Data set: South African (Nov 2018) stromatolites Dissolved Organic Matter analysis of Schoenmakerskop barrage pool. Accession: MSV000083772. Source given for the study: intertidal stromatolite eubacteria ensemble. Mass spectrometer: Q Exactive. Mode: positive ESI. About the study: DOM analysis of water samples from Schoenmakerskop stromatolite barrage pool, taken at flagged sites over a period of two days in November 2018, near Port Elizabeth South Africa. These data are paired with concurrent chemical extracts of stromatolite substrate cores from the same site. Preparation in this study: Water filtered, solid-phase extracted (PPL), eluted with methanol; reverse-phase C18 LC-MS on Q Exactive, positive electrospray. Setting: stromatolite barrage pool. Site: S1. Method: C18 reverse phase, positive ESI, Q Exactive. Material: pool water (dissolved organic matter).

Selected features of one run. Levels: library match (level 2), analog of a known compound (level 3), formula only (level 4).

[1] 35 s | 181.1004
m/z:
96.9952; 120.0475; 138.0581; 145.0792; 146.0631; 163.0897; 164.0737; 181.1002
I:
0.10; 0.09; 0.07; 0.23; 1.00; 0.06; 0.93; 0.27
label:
-; C4H10NOS+ (C2H7NO lost); C4H12NO2S+ (C2H5N lost); C6H13N2S+ (2 H2O lost); C6H12NOS+ (H2O + NH3 lost); C6H15N2OS+ (H2O lost); C6H14NO2S+ (NH3 lost); precursor
Assignment: Ion formula C6H17N2O2S+; adduct and structure open. Confidence 0.92.

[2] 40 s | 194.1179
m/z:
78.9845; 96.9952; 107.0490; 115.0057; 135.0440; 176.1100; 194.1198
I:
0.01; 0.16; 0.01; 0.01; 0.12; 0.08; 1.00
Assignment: Unknown.

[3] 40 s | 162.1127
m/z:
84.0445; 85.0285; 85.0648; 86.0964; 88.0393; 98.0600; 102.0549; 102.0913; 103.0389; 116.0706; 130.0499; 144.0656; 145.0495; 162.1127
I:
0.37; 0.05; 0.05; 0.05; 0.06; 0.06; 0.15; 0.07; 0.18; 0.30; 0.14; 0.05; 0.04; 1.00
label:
C4H6NO+ (C3H10O2 lost); C4H5O2+ (C3H11NO lost); C5H9O+ (C2H7NO2 lost); C5H12N+ (C2H4O3 lost); C3H6NO2+ (C4H10O lost); C5H8NO+ (C2H8O2 lost); C4H8NO2+ (C3H8O lost); C5H12NO+ (C2H4O2 lost); C4H7O3+ (C3H9N lost); C5H10NO2+ (C2H6O lost); -; -; -; precursor
Assignment: Ion formula C7H16NO3+; adduct and structure open. Confidence 0.98.

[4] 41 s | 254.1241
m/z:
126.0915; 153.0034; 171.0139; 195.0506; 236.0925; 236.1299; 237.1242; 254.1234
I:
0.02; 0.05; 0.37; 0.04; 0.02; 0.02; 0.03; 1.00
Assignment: Not annotated.

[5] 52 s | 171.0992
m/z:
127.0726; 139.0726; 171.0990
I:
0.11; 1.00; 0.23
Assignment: Ion C5H11N6O+, likely [M+H]+ of C5H10N6O; structure open. Likely class: Triazines. Confidence 1.00.
Ranked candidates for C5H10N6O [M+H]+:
- 46% 2-N-(methoxymethyl)-1,3,5-triazine-2,4,6-triamine, COCNc1nc(N)nc(N)n1
- 54% none of these

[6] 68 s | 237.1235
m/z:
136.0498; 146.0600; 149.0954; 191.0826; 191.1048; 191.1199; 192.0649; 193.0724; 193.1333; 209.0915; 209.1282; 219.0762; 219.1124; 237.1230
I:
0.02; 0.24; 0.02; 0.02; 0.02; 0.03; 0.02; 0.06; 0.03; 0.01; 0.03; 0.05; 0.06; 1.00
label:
-; C9H8NO+ (C3H9NO2 lost); C10H13O+ (C2H4N2O2 lost); -; -; -; C10H10NO3+ (C2H7N lost); C10H11NO3+•; C11H17N2O+ (CO2 lost); C10H13N2O3+ (C2H4 lost); C11H17N2O2+ (CO lost); -; C12H15N2O2+ (H2O lost); precursor
Assignment: Ion formula C12H17N2O3+; adduct and structure open. Confidence 0.99.

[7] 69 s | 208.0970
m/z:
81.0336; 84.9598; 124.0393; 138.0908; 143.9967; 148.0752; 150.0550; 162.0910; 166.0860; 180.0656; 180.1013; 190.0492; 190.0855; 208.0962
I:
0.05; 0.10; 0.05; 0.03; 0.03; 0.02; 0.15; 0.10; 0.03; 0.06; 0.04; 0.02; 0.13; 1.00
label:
C5H5O+ (C6H9NO2 lost); -; C6H6NO2+ (C5H8O lost); C8H12NO+ (C3H2O2 lost); -; C9H10NO+ (C2H4O2 lost); C8H8NO2+ (C3H6O lost); C10H12NO+ (CH2O2 lost); C9H12NO2+ (C2H2O lost); C9H10NO3+ (C2H4 lost); C10H14NO2+ (CO lost); -; C11H12NO2+ (H2O lost); precursor
Assignment: Ion formula C11H14NO3+; adduct and structure open. Confidence 0.98.

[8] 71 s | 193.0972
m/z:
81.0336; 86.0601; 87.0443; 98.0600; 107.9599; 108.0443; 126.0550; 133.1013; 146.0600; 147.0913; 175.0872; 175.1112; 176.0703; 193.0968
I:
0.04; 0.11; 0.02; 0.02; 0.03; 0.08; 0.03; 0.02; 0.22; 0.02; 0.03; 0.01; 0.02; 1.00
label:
C5H5O+ (C5H8N2O lost); C4H8NO+ (C6H5NO lost); C4H7O2+ (C6H6N2 lost); C5H8NO+ (C5H5NO lost); -; C6H6NO+ (C4H7NO lost); C6H8NO2+ (C4H5N lost); -; C9H8NO+ (CH5NO lost); C9H11N2+ (CH2O2 lost); C10H11N2O+ (H2O lost); -; C10H10NO2+ (NH3 lost); precursor
Assignment: Ion formula C10H13N2O2+; adduct and structure open. Confidence 0.97.

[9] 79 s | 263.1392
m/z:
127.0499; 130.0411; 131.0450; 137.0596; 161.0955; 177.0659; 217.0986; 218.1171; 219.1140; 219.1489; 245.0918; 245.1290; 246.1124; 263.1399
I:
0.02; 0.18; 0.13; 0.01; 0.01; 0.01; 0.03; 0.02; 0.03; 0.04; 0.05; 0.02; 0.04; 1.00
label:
C5H7N2O2+ (C9H12O lost); C9H6O+•; C4H7N2O3+ (C10H12 lost); C8H9O2+ (C6H10N2O lost); C11H13O+ (C3H6N2O2 lost); C9H9N2O2+ (C5H10O lost); -; C13H16NO2+ (CH3NO lost); -; C13H19N2O+ (CO2 lost); -; C14H17N2O2+ (H2O lost); C14H16NO3+ (NH3 lost); precursor
Assignment: Ion formula C14H19N2O3+; adduct and structure open. Confidence 0.98.

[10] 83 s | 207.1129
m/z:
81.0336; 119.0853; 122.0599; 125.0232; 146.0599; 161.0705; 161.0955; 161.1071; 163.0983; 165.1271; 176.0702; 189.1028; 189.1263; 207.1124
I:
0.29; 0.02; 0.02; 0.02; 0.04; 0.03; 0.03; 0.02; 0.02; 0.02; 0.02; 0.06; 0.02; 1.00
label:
C5H5O+ (C6H10N2O lost); C9H11+ (C2H4N2O2 lost); C7H8NO+ (C4H7NO lost); -; C9H8NO+ (C2H7NO lost); C9H9N2O+ (C2H6O lost); -; C10H13N2+ (CH2O2 lost); -; -; C10H10NO2+ (CH5N lost); C11H13N2O+ (H2O lost); -; precursor
Assignment: Ion formula C11H15N2O2+; adduct and structure open. Confidence 0.98.

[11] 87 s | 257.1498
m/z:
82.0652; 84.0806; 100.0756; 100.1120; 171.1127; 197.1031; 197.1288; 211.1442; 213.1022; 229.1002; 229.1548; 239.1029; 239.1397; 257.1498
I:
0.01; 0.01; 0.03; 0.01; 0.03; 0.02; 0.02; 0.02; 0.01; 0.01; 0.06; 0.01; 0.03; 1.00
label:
C5H8N+ (C7H13NO4 lost); C5H10N+ (C7H11NO4 lost); C5H10NO+ (C7H11NO3 lost); C6H14N+ (C6H7NO4 lost); C8H15N2O2+ (C4H6O2 lost); -; C10H17N2O2+ (C2H4O2 lost); C11H19N2O2+ (CH2O2 lost); -; -; C11H21N2O3+ (CO lost); -; C12H19N2O3+ (H2O lost); precursor
Assignment: Ion formula C12H21N2O4+; adduct and structure open. Confidence 0.96.

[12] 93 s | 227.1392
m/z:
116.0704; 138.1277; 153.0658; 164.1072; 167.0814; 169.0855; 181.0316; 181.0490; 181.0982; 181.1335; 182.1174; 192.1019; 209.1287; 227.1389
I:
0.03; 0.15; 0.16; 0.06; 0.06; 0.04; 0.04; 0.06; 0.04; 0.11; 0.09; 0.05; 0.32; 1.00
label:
C5H10NO2+ (C6H9NO lost); C9H16N+ (C2H3NO3 lost); C7H9N2O2+ (C4H10O lost); C10H14NO+ (CH5NO2 lost); C8H11N2O2+ (C3H8O lost); C9H13O3+ (C2H6N2 lost); -; -; -; C10H17N2O+ (CH2O2 lost); C10H16NO2+ (CH3NO lost); C11H14NO2+ (H2O + NH3 lost); C11H17N2O2+ (H2O lost); precursor
Assignment: Ion C11H19N2O3+, likely [M+H]+ of C11H18N2O3; structure open. Confidence 0.77.

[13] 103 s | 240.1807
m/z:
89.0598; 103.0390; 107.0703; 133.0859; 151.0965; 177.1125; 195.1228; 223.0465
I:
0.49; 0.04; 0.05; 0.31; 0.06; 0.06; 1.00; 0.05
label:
C4H9O2+ (C6H17NO3 lost); C4H7O3+ (C6H19NO2 lost); C4H11O3+ (C6H15NO2 lost); -; C6H15O4+ (C4H11NO lost); C8H17O4+ (C2H9NO lost); C8H19O5+ (C2H7N lost); -
Assignment: Ion C10H26NO5+, likely [M+NH4]+ of C10H22O5; structure open. Likely class: Organooxygen compounds. Confidence 0.94.
Ranked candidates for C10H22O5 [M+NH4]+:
- 43% 3,6,9,12-Tetraoxatetradecan-1-ol, CCOCCOCCOCCOCCO
- 57% none of these

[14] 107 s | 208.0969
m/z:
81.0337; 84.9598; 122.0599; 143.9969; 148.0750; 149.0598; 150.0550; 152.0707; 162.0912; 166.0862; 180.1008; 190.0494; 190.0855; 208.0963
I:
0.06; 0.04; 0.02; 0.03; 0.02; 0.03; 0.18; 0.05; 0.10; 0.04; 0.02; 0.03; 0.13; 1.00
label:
C5H5O+ (C6H9NO2 lost); -; C7H8NO+ (C4H6O2 lost); -; C9H10NO+ (C2H4O2 lost); C9H9O2+ (C2H5NO lost); C8H8NO2+ (C3H6O lost); C8H10NO2+ (C3H4O lost); C10H12NO+ (CH2O2 lost); C9H12NO2+ (C2H2O lost); -; -; C11H12NO2+ (H2O lost); precursor
Assignment: Ion formula C11H14NO3+; adduct and structure open. Confidence 0.98.

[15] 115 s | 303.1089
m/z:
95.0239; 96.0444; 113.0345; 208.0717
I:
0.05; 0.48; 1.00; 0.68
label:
C4H3N2O+; C5H6NO+; C4H5N2O2+ (C10H10N2O2 lost); C9H10N3O3+ (C5H5NO lost)
Assignment: C14H15N4O4+ fits the precursor and fragments; [M+H]+ of C14H14N4O4. Structure not assigned.

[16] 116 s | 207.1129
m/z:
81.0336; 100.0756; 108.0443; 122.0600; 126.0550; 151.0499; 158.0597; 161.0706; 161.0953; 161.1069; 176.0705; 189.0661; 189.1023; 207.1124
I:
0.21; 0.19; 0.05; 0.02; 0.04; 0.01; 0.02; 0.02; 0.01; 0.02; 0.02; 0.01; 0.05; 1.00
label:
C5H5O+ (C6H10N2O lost); C5H10NO+ (C6H5NO lost); C6H6NO+ (C5H9NO lost); C7H8NO+ (C4H7NO lost); C6H8NO2+ (C5H7N lost); C7H7N2O2+ (C4H8 lost); C10H8NO+ (CH7NO lost); C9H9N2O+ (C2H6O lost); -; C10H13N2+ (CH2O2 lost); C10H10NO2+ (CH5N lost); -; C11H13N2O+ (H2O lost); precursor
Assignment: Ion formula C11H15N2O2+; adduct and structure open. Confidence 0.98.

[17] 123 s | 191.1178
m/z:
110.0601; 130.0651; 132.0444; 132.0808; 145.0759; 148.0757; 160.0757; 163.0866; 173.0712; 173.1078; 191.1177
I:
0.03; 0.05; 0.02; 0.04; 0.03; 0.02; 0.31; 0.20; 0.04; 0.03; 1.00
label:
-; C9H8N+ (C2H7NO lost); C8H6NO+ (C3H9N lost); C9H10N+ (C2H5NO lost); -; C9H10NO+ (C2H5N lost); C10H10NO+ (CH5N lost); -; -; C11H13N2+ (H2O lost); precursor
Assignment: Tentative: alline (C11H14N2O, [M+H]+), CN1CCC2(O)c3ccccc3NC12, or a close isomer.

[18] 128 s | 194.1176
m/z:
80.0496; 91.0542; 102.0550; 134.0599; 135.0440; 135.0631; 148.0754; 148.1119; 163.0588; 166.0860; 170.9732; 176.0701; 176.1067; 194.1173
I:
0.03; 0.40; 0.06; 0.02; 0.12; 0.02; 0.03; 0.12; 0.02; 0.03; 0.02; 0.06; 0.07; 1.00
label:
C5H6N+ (C6H10O2 lost); C7H7+ (C4H9NO2 lost); C4H8NO2+ (C7H8 lost); C8H8NO+ (C3H8O lost); C8H7O2+ (C3H9N lost); -; C9H10NO+ (C2H6O lost); C10H14N+ (CH2O2 lost); -; C9H12NO2+ (C2H4 lost); -; -; C11H14NO+ (H2O lost); precursor
Assignment: Ion C11H16NO2+, likely [M+H]+ of C11H15NO2; structure open. Confidence 0.95.

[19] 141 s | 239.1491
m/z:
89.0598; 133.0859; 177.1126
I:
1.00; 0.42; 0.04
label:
C4H9O2+ (C6H14O4 lost); C6H13O3+ (C4H10O3 lost); C8H17O4+ (C2H6O2 lost)
Assignment: Ion formula C10H23O6+; adduct and structure open. Likely class: Organooxygen compounds. Possibly formed in the source. Confidence 1.00.

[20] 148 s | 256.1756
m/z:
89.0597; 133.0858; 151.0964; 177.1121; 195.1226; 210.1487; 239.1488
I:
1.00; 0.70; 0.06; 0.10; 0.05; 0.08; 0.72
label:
C4H9O2+ (*CCOCCO); C6H13O3+ (*CCOCCOCCO); C6H15O4+ (*OCCOCCOCCO); C8H17O4+ (*CCOCCOCCOCCO); C8H19O5+ (*OCCOCCOCCOCCO); -; C10H23O6+ (NH3 lost)
Assignment: [M+NH4]+ of C10H22O6: pentaethylene glycol, OCCOCCOCCOCCOCCO. Confidence 0.91.
Ranked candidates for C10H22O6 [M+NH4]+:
- 91% pentaethylene glycol, OCCOCCOCCOCCOCCO
- 9% none of these

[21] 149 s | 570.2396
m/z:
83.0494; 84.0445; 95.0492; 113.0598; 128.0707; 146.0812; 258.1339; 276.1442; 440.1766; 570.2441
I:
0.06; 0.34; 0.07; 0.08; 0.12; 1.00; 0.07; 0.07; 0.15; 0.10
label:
C5H7O+; C4H6NO+; C6H7O+; C6H9O2+; C6H10NO2+; C6H12NO3+; C12H20NO5+; C12H22NO6+; C17H30NO12+ (C6H10O3 lost); precursor
Assignment: Ion formula probably C23H40NO15+. Confidence 0.82.

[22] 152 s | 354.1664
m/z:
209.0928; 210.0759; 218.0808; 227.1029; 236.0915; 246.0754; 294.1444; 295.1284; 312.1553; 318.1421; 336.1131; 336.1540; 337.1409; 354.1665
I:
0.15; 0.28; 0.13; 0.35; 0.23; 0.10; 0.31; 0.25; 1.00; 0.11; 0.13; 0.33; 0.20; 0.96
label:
C10H13N2O3+ (C6H11NO3 lost); C10H12NO4+ (C6H12N2O2 lost); C12H12NO3+ (C4H12N2O3 lost); C10H15N2O4+ (C6H9NO2 lost); C12H14NO4+ (C4H10N2O2 lost); C13H12NO4+ (C3H12N2O2 lost); C14H20N3O4+ (C2H4O2 lost); C14H19N2O5+ (C2H5NO lost); C14H22N3O5+ (C2H2O lost); -; -; -; -; precursor
Assignment: Ion formula C16H24N3O6+; adduct and structure open. Confidence 0.94.

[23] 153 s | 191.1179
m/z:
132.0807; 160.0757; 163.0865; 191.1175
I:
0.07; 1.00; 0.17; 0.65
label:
C9H10N+ (C2H5NO lost); C10H10NO+ (CH5N lost); -; precursor
Assignment: [M+H]+, C11H14N2O, CN1CCC2(O)c3ccccc3NC12, alline [level 2]

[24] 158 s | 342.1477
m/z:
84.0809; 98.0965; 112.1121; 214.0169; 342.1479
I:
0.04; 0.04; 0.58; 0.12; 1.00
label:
C5H10N+; C6H12N+ (*C1CCCN1CC); C7H14N+ (*CC1CCCN1CC); C8H8NO4S+ (*C(=O)c1cc(S(N)(=O)=O)ccc1OC); precursor
Assignment: [M+H]+ of C15H23N3O4S: Sulpiride, CCN1CCCC1CNC(=O)c1cc(S(N)(=O)=O)ccc1OC. Confidence 0.96.
Ranked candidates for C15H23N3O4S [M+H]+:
- 96% Sulpiride, CCN1CCCC1CNC(=O)c1cc(S(N)(=O)=O)ccc1OC
- 4% none of these

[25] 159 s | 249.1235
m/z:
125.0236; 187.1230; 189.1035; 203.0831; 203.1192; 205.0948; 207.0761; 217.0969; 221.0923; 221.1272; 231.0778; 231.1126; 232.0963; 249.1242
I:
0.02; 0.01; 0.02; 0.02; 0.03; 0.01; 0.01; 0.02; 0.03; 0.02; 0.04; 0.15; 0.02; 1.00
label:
C6H5O3+ (C7H12N2 lost); C12H15N2+ (CH2O3 lost); -; -; -; -; C10H11N2O3+ (C3H6 lost); C12H13N2O2+ (CH4O lost); C11H13N2O3+ (C2H4 lost); -; -; C13H15N2O2+ (H2O lost); C13H14NO3+ (NH3 lost); precursor
Assignment: Ion formula C13H17N2O3+; adduct and structure open. Confidence 1.00.

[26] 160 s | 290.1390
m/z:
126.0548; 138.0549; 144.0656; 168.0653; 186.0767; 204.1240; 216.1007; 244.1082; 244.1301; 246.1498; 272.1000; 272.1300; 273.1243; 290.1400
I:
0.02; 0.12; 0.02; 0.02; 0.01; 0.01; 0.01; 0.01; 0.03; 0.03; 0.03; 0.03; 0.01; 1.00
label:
C6H8NO2+ (C10H12O2 lost); C7H8NO2+ (C9H12O2 lost); C6H10NO3+ (C10H10O lost); C8H10NO3+ (C8H10O lost); C8H12NO4+ (C8H8 lost); -; -; -; -; -; -; -; -; precursor
Assignment: Ion formula C16H20NO4+; adduct and structure open. Confidence 0.97.

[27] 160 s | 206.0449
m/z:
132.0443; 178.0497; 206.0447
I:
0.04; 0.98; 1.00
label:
C8H6NO+ (C2H2O3 lost); C9H8NO3+ (CO lost); precursor
Assignment: Ion C10H8NO4+, likely [M+H]+ of C10H7NO4; structure open. Likely class: Quinolines and derivatives. Confidence 0.99.
Ranked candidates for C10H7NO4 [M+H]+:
- 26% xanthurenic acid, O=C(O)c1cc(O)c2cccc(O)c2n1
- 5% 6-hydroxykynurenic acid, O=C(O)c1cc(=O)c2cc(O)ccc2[nH]1
- 69% none of these

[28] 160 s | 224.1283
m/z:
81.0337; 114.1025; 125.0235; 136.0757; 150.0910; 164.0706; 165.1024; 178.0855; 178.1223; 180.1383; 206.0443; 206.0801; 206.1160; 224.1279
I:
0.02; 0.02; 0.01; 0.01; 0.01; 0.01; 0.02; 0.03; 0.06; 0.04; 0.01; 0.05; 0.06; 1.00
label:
C5H5O+ (C7H13NO2 lost); -; C6H5O3+ (C6H13N lost); C8H10NO+ (C4H8O2 lost); C9H12NO+ (C3H6O2 lost); C9H10NO2+ (C3H8O lost); -; C10H12NO2+ (C2H6O lost); C11H16NO+ (CH2O2 lost); C11H18NO+ (CO2 lost); -; -; -; precursor
Assignment: Ion formula C12H18NO3+; adduct and structure open. Confidence 0.97.

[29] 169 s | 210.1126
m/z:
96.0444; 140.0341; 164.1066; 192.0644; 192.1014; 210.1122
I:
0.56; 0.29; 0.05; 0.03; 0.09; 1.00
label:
C5H6NO+ (C6H10O2 lost); C6H6NO3+ (C5H10 lost); C10H14NO+ (CH2O2 lost); -; C11H14NO2+ (H2O lost); precursor
Assignment: Ion formula C11H16NO3+; adduct and structure open. Confidence 1.00.

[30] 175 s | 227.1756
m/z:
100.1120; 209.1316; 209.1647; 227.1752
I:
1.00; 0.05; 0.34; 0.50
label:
C6H14N+ (C6H9NO2 lost); -; C12H21N2O+ (H2O lost); precursor
Assignment: Ion formula C12H23N2O2+; adduct and structure open. Confidence 1.00.

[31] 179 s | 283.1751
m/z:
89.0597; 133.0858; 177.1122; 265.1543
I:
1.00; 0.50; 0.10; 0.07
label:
C4H9O2+ (*CCOCCO); C6H13O3+ (*CCOCCOCCO); C8H17O4+ (*CCOCCOCCOCCO); -
Assignment: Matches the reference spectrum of Hexaethylene glycol. Formula C12H26O7, ion [M+H]+, structure OCCOCCOCCOCCOCCOCCO. Belongs to Organic oxygen compounds > Organooxygen compounds.

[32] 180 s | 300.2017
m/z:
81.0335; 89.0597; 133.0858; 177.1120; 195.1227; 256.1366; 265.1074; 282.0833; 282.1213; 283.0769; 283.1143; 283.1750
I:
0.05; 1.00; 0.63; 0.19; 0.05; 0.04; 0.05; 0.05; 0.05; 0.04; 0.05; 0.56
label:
C5H5O+; C4H9O2+ (*CCOCCO); C6H13O3+ (*CCOCCOCCO); -; C8H19O5+ (*OCCOCCOCCOCCO); -; -; -; -; -; -; C12H27O7+ (NH3 lost)
Assignment: [M+NH4]+ of C12H26O7: Hexaethylene glycol, OCCOCCOCCOCCOCCOCCO. Likely class: Organooxygen compounds. Confidence 0.92.
Ranked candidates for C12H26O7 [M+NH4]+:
- 92% Hexaethylene glycol, OCCOCCOCCOCCOCCOCCO
- 8% none of these

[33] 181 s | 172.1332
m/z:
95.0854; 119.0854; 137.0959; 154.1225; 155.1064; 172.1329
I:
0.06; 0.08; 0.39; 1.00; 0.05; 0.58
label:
C7H11+ (C2H7NO2 lost); C9H11+ (2 H2O + NH3 lost); C9H13O+ (H2O + NH3 lost); C9H16NO+ (H2O lost); C9H15O2+ (NH3 lost); precursor
Assignment: [M+H]+, C9H17NO2, C1CCC(CN)(CC(=O)O)CC1, gabapentin [level 2] Regioisomers cannot be ruled out by MS2. Belongs to Organic acids and derivatives > Carboxylic acids and derivatives.
